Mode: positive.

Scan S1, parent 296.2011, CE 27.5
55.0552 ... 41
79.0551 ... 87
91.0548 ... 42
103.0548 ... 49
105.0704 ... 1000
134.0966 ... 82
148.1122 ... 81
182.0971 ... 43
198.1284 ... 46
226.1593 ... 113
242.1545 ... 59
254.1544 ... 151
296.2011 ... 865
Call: The ion is C20H26NO+.

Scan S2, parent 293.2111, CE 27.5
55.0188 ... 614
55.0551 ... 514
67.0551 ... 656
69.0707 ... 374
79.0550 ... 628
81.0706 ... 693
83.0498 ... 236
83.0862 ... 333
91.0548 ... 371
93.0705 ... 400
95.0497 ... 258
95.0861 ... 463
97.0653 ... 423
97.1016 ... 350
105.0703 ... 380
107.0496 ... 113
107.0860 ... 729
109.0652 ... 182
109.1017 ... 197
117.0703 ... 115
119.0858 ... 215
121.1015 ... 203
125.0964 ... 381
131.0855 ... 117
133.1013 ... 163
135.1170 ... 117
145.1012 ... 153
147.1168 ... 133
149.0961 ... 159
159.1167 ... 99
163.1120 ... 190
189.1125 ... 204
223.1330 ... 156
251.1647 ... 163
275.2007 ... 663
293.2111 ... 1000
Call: Assigned ions: 275.2007 C18H27O2+, 107.0860 C8H11+, 81.0706 C6H9+, 67.0551 C5H7+. The ion is C18H29O3+.

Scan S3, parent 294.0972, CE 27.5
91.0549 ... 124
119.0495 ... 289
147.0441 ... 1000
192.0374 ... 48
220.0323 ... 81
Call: Fragments: 147.0441 C9H7O2+, 119.0495 C8H7O+, 91.0549 C7H7+. The ion is C14H16NO6+.

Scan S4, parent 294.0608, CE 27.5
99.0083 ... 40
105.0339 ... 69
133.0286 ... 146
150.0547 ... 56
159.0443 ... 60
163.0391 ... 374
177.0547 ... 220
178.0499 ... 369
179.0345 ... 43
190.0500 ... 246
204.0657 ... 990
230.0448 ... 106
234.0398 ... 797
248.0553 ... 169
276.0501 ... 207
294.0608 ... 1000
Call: Assigned ions: 234.0398 C11H8NO5+, 204.0657 C11H10NO3+, 190.0500 C10H8NO3+, 178.0499 C9H8NO3+, 177.0547 C10H9O3+, 163.0391 C9H7O3+. Ion C13H12NO7+, likely [M+H]+ of C13H11NO7; structure open. Likely class: Carboxylic acids and derivatives.

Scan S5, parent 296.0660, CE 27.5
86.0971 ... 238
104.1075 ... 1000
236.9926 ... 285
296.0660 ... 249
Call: C8H20NO6P, seen as [M+K]+; assigned to Glycero-3-phosphocholine, C[N+](C)(C)CCOP(=O)([O-])OCC(O)CO.
Candidates for C8H20NO6P [M+K]+, with the chance of each: Glycero-3-phosphocholine, C[N+](C)(C)CCOP(=O)([O-])OCC(O)CO: 95%; not listed: 5%

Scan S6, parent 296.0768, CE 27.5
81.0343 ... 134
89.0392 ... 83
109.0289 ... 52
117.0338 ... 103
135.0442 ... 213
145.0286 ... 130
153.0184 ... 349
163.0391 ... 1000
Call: The ion is C13H14NO7+. Likely class: Carboxylic acids and derivatives.

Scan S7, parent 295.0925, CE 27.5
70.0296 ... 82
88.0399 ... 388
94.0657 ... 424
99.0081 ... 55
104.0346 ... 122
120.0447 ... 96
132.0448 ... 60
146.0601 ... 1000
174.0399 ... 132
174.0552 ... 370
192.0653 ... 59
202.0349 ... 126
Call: Ion C13H15N2O6+, likely [M+H]+ of C13H14N2O6; structure open.
Candidates for C13H14N2O6 [M+H]+, with the chance of each: Nc1ccccc1C(=O)CC(NC(=O)CC(=O)O)C(=O)O (in silico): 16%; CC(=O)C(=O)OOC(=O)C(N)CC(=O)c1ccccc1N: 10%; not listed: 74%

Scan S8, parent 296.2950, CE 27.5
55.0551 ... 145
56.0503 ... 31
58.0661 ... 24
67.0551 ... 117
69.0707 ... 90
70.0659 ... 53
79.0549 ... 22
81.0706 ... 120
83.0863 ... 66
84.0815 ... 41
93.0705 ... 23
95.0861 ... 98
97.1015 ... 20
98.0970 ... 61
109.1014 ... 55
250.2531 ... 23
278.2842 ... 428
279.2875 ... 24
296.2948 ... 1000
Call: Fragment formulas: 278.2842 C19H36N+, 81.0706 C6H9+, 67.0551 C5H7+, 55.0551 C4H7+. The ion is C19H38NO+.

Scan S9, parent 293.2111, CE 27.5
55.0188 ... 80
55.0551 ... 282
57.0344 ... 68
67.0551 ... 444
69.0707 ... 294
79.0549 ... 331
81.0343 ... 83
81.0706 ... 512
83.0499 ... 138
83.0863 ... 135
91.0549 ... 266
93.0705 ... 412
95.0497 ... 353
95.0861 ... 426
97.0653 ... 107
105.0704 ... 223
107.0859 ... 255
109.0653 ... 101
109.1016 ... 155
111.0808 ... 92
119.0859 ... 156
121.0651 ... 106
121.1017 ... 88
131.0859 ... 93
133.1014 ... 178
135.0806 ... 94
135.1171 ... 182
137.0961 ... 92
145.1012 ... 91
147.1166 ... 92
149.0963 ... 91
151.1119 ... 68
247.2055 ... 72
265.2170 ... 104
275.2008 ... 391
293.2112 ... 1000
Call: Main product ions: 95.0861 C7H11+, 81.0706 C6H9+, 67.0551 C5H7+. The ion is C18H29O3+.

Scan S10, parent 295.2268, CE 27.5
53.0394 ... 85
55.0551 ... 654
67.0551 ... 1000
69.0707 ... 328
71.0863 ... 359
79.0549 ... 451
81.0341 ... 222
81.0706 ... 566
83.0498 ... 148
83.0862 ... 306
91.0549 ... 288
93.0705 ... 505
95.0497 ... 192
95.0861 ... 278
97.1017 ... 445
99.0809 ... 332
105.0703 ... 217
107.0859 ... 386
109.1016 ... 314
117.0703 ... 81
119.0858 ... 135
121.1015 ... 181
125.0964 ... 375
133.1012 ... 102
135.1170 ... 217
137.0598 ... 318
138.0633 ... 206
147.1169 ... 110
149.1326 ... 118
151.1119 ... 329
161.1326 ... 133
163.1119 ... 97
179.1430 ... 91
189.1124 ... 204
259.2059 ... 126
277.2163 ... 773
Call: The ion is C18H31O3+.

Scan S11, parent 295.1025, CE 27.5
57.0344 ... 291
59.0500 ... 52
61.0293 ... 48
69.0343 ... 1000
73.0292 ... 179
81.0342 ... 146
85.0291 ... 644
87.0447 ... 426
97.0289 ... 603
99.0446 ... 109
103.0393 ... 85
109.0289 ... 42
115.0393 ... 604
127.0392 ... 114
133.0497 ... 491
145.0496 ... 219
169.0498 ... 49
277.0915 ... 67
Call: Assigned ions: 115.0393 C5H7O3+, 85.0291 C4H5O2+, 69.0343 C4H5O+. The ion is C11H19O9+.

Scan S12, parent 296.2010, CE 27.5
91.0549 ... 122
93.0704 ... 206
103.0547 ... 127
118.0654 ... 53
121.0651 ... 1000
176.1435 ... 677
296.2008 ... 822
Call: The ion is C20H26NO+.

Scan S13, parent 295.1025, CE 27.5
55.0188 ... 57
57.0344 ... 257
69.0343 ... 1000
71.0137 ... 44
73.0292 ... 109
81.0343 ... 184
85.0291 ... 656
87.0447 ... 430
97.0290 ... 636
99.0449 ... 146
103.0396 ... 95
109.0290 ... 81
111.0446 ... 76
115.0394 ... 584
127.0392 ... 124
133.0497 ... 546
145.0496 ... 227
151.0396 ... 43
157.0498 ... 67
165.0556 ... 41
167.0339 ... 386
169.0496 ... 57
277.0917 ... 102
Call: The ion is C11H19O9+.

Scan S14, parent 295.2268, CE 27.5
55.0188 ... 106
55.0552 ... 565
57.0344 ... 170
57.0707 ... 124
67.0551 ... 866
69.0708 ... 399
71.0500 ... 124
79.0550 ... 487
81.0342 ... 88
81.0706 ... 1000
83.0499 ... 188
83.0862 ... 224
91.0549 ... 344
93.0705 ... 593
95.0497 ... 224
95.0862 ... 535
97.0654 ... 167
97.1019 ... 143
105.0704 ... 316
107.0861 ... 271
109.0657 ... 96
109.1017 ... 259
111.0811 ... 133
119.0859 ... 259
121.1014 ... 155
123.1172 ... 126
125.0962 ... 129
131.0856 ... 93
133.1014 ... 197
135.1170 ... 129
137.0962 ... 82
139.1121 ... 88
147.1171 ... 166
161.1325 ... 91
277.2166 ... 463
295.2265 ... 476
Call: Assigned ions: 93.0705 C7H9+, 81.0706 C6H9+, 67.0551 C5H7+. The ion is C18H31O3+.

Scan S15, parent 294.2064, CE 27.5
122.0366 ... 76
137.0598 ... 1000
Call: The ion is C17H28NO3+. Likely class: Phenols.

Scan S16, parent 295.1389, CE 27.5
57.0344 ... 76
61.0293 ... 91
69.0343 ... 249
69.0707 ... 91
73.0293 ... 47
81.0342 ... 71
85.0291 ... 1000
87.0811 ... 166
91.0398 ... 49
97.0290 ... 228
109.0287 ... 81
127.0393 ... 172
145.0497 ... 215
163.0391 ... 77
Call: Ion C12H23O8+, likely [M+H]+ of C12H22O8; structure open.

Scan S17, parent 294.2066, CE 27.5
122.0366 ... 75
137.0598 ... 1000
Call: The ion is C17H28NO3+.

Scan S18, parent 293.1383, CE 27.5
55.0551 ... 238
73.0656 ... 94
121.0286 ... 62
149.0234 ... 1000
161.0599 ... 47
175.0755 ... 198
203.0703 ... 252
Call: The ion is C16H21O5+.

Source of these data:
Species named by the depositors: Persicaria chinensis
Instrument: Q Exactive
Data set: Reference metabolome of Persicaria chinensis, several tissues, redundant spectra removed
